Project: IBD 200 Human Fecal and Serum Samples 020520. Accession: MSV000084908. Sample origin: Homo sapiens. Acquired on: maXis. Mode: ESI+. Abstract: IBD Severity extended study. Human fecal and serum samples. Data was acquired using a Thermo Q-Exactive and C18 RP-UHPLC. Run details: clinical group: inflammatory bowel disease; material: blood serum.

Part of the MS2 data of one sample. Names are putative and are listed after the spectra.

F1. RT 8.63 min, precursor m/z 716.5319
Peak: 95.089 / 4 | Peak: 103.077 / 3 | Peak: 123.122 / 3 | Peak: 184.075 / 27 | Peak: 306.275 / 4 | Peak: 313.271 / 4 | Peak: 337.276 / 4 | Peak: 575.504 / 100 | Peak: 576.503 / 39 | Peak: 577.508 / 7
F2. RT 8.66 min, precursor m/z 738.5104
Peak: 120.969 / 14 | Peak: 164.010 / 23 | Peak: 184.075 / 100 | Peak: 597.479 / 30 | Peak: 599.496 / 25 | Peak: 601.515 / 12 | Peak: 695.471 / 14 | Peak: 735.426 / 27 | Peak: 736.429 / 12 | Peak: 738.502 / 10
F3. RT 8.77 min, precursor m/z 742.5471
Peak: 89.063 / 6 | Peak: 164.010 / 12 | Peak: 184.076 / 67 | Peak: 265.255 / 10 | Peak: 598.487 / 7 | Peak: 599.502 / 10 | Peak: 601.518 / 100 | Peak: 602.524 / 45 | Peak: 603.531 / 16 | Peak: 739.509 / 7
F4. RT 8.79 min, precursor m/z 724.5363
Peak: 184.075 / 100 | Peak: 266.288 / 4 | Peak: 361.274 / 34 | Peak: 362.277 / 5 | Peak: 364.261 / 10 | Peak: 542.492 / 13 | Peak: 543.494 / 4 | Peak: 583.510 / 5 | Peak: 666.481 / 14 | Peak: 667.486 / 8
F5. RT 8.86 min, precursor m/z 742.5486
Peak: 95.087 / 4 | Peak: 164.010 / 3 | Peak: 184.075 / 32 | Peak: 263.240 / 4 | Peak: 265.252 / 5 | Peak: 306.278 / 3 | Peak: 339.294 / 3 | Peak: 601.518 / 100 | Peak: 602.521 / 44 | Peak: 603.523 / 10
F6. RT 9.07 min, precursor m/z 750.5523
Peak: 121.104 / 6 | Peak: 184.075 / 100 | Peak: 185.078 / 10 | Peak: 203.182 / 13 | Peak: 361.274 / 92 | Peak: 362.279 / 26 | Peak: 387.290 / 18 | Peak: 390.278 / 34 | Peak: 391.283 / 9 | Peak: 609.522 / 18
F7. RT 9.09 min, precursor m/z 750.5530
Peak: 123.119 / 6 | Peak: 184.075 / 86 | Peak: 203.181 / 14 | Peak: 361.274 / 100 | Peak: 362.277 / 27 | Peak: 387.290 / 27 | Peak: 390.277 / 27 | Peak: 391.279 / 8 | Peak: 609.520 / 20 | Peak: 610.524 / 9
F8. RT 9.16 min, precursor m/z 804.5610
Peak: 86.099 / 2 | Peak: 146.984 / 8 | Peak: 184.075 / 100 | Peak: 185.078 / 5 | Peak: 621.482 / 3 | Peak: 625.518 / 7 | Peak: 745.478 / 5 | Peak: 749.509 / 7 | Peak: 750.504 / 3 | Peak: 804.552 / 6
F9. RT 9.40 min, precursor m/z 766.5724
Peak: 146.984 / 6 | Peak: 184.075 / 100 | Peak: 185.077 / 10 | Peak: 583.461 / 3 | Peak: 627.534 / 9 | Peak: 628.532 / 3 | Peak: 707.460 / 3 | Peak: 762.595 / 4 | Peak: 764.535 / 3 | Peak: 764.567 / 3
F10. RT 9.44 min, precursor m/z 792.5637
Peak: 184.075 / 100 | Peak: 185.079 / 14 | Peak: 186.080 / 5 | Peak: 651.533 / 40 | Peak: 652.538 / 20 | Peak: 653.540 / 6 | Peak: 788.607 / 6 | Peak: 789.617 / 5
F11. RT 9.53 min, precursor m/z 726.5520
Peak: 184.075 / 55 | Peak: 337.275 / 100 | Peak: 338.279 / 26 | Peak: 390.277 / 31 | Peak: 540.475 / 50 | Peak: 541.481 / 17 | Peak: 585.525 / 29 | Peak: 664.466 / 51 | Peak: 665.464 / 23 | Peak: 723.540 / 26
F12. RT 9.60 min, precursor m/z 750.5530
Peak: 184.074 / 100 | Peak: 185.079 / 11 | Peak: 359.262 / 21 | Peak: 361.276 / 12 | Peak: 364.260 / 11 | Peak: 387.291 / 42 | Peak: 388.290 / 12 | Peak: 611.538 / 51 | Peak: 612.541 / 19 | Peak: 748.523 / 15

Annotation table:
F1 (716.5319): Composition C39H75NO8P+; not identified further. Class: Glycerophospholipids.
Peak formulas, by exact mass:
575.504 = C37H67O4+
F2 (738.5104): Composition C39H74NNaO8P+; not identified further. Class: Glycerophospholipids. This ion alone may not settle the call.
Peak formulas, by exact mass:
120.969 = C2H2O4P+
738.502 = C39H74NNaO8P+ precursor
F3 (742.5471): Composition C41H77NO8P+; not identified further. Class: Glycerophospholipids.
Peak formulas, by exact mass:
164.010 = C4H7NO4P+
184.076 = C12H10NO+
265.255 = C18H33O+
601.518 = C39H69O4+
F4 (724.5363): Composition C41H75NO7P+; not identified further. Class: Glycerophospholipids.
Peak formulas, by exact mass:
361.274 = C23H37O3+
542.492 = C36H64NO2+
583.510 = C39H67O3+
666.481 = C38H69NO6P+ loss of C3H6O
F5 (742.5486): Composition C41H77NO8P+; not identified further. Class: Glycerophospholipids.
Peak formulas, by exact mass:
184.075 = C12H10NO+
265.252 = C18H33O+
601.518 = C39H69O4+
F6 (750.5523): Composition C43H77NO7P+; not identified further. Class: Glycerophospholipids.
Peak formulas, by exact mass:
361.274 = C23H37O3+
387.290 = C25H39O3+
F7 (750.5530): Composition C43H77NO7P+; not identified further. Class: Glycerophospholipids.
Peak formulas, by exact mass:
203.181 = C15H23+
361.274 = C23H37O3+
387.290 = C25H39O3+
F8 (804.5610): [M+H]+ of PC 38:7, C46H78NO8P.
Peak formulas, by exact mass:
146.984 = C4H4O4P+
745.478 = C43H70O8P+ loss of C3H9N
749.509 = C43H74O8P+ loss of C3H5N
804.552 = C46H79NO8P+ precursor
F9 (766.5724): Composition C44H81NO7P+; not identified further. Class: Glycerophospholipids.
Peak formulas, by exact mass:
146.984 = C4H4O4P+
627.534 = C41H71O4+
F10 (792.5637): [M+H]+ of PE 40:6, C45H78NO8P.
F11 (726.5520): Composition C41H77NO7P+; not identified further. Class: Glycerophospholipids.
Peak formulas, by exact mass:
184.075 = C12H10NO+
337.275 = C21H37O3+
540.475 = C36H62NO2+
585.525 = C39H69O3+
664.466 = C38H67NO6P+ loss of C3H10O
F12 (750.5530): Composition C43H77NO7P+; not identified further. Class: Glycerophospholipids.
Peak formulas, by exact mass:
387.291 = C25H39O3+
